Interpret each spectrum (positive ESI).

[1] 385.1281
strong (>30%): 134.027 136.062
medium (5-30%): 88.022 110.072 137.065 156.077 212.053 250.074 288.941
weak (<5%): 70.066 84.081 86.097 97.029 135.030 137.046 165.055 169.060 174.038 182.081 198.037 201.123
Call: C14H20N6O5S, [M+H]+: S-adenosylhomocysteine or an isomer (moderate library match). Nc1ncnc2c1ncn2C1OC(CSCCC(N)C(=O)O)C(O)C1O. Compound class: Nucleosides, nucleotides, and analogues / 5-deoxyribonucleosides. It comes off at 20 s.
Assigned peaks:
- m/z 250.074 C9H16NO5S+
- m/z 136.062 C5H6N5+
- m/z 134.027 C4H8NO2S+
- m/z 97.029 C5H5O2+
- m/z 88.022 C3H6NS+

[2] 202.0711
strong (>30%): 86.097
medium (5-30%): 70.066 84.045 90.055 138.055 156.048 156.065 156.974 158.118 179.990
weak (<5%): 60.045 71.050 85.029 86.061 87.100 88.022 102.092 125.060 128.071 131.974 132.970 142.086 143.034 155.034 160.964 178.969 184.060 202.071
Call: Composition C8H12NO5+; not identified further. (p = 0.98). It comes off at 24 s.
Assigned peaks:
- m/z 202.071 C8H12NO5+ (precursor)
- m/z 156.065 C7H10NO3+ (CH2O2 lost)
- m/z 138.055 C7H8NO2+ (CH2O2 + H2O lost)
- m/z 90.055 C3H8NO2+
- m/z 86.097 C5H12N+
- m/z 84.045 C4H6NO+
- m/z 70.066 C4H8N+

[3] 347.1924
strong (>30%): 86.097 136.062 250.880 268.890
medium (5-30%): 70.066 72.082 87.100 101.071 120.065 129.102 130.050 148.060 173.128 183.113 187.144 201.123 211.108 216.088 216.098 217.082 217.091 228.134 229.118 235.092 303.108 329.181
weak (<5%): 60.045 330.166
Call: Likely formula C14H26N4O6 ([M+H]+, ion C14H27N4O6+). (p = 0.97). It comes off at 28 s.
Assigned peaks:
- m/z 330.166 C14H24N3O6+ (NH3 lost)
- m/z 329.181 C14H25N4O5+ (H2O lost)
- m/z 229.118 C10H17N2O4+
- m/z 228.134 C10H18N3O3+
- m/z 217.082 C8H13N2O5+
- m/z 216.098 C8H14N3O4+
- m/z 216.088 C9H14NO5+
- m/z 211.108 C10H15N2O3+
- m/z 201.123 C9H17N2O3+
- m/z 187.144 C9H19N2O2+
- m/z 183.113 C9H15N2O2+
- m/z 173.128 C8H17N2O2+
- m/z 148.060 C5H10NO4+
- m/z 130.050 C5H8NO3+
- m/z 129.102 C6H13N2O+
- m/z 120.065 C4H10NO3+
- m/z 101.071 C4H9N2O+
- m/z 86.097 C5H12N+
- m/z 72.082 C4H10N+
- m/z 70.066 C4H8N+
- m/z 60.045 C2H6NO+
Structure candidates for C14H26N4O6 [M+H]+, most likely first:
- 0.10 Leu-Asn-Thr, CC(C)CC(N)C(=O)NC(CC(N)=O)C(=O)NC(C(=O)O)C(C)O
- 0.90 not listed

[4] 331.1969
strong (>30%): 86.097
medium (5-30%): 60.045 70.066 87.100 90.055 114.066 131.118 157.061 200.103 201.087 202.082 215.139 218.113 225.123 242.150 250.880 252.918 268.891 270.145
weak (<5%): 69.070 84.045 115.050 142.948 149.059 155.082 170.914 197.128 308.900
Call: Likely formula C14H26N4O5 ([M+H]+, ion C14H27N4O5+). (p = 0.93). It comes off at 35 s.
Assigned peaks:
- m/z 270.145 C12H20N3O4+ (C2H7NO lost)
- m/z 242.150 C11H20N3O3+ (C3H7NO2 lost)
- m/z 225.123 C11H17N2O3+
- m/z 218.113 C8H16N3O4+
- m/z 215.139 C10H19N2O3+
- m/z 202.082 C7H12N3O4+
- m/z 201.087 C8H13N2O4+
- m/z 200.103 C8H14N3O3+
- m/z 197.128 C10H17N2O2+
- m/z 157.061 C6H9N2O3+
- m/z 155.082 C7H11N2O2+
- m/z 149.059 C9H9O2+
- m/z 131.118 C6H15N2O+
- m/z 114.066 C4H8N3O+
- m/z 90.055 C3H8NO2+
- m/z 86.097 C5H12N+
- m/z 84.045 C4H6NO+
- m/z 70.066 C4H8N+
- m/z 69.070 C5H9+
- m/z 60.045 C2H6NO+
Structure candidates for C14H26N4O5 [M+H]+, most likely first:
- 0.16 Leu-Gln-Ala, CC(C)CC(N)C(=O)NC(CCC(N)=O)C(=O)NC(C)C(=O)O
- 0.13 Ile-Gln-Ala, CCC(C)C(N)C(=O)NC(CCC(N)=O)C(=O)NC(C)C(=O)O
- 0.71 not listed

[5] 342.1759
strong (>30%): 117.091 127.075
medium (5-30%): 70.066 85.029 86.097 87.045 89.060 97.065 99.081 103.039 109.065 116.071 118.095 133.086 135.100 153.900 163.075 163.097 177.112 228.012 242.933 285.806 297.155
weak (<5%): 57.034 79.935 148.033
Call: Likely formula C13H24O9 ([M+NH4]+, ion C13H28NO9+). Class: Fatty Acyls. (p = 0.92). It comes off at 120 s.
Assigned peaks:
- m/z 297.155 C12H25O8+ (CH3NO lost)
- m/z 177.112 C8H17O4+
- m/z 163.097 C7H15O4+
- m/z 163.075 C10H11O2+
- m/z 133.086 C6H13O3+
- m/z 127.075 C7H11O2+
- m/z 117.091 C6H13O2+
- m/z 109.065 C7H9O+
- m/z 103.039 C4H7O3+
- m/z 99.081 C6H11O+
- m/z 97.065 C6H9O+
- m/z 89.060 C4H9O2+
- m/z 87.045 C4H7O2+
- m/z 85.029 C4H5O2+
- m/z 57.034 C3H5O+

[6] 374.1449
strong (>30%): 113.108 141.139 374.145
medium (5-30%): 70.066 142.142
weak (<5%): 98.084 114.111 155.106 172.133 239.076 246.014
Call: [M+H]+, C20H24ClN3S, CN1CCN(CCCN2c3ccccc3Sc3ccc(Cl)cc32)CC1, prochlorperazine [level 2] Stereochemistry is not determined. It comes off at 227 s.
Assigned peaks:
- m/z 374.145 C20H25ClN3S+ (precursor)
- m/z 246.014 C13H9ClNS+ (*CN1c2ccccc2Sc2ccc(Cl)cc21)
- m/z 141.139 C8H17N2+ (*CCCN1CCN(C)CC1)
- m/z 113.108 C6H13N2+ (*CN1CCN(C)CC1)
- m/z 70.066 C4H8N+

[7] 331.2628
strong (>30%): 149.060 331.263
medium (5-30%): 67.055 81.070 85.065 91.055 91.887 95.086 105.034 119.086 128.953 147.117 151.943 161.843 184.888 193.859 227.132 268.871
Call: Composition C22H35O2+; not identified further. (p = 0.95). It comes off at 401 s.
Assigned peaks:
- m/z 331.263 C22H35O2+ (precursor)
- m/z 149.060 C9H9O2+
- m/z 147.117 C11H15+
- m/z 119.086 C9H11+
- m/z 105.034 C7H5O+
- m/z 95.086 C7H11+
- m/z 91.055 C7H7+
- m/z 85.065 C5H9O+
- m/z 81.070 C6H9+
- m/z 67.055 C5H7+

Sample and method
Sample origin: Homo sapiens
Acquired on: Q Exactive
Study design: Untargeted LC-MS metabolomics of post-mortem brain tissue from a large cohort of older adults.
Material: brain tissue
Data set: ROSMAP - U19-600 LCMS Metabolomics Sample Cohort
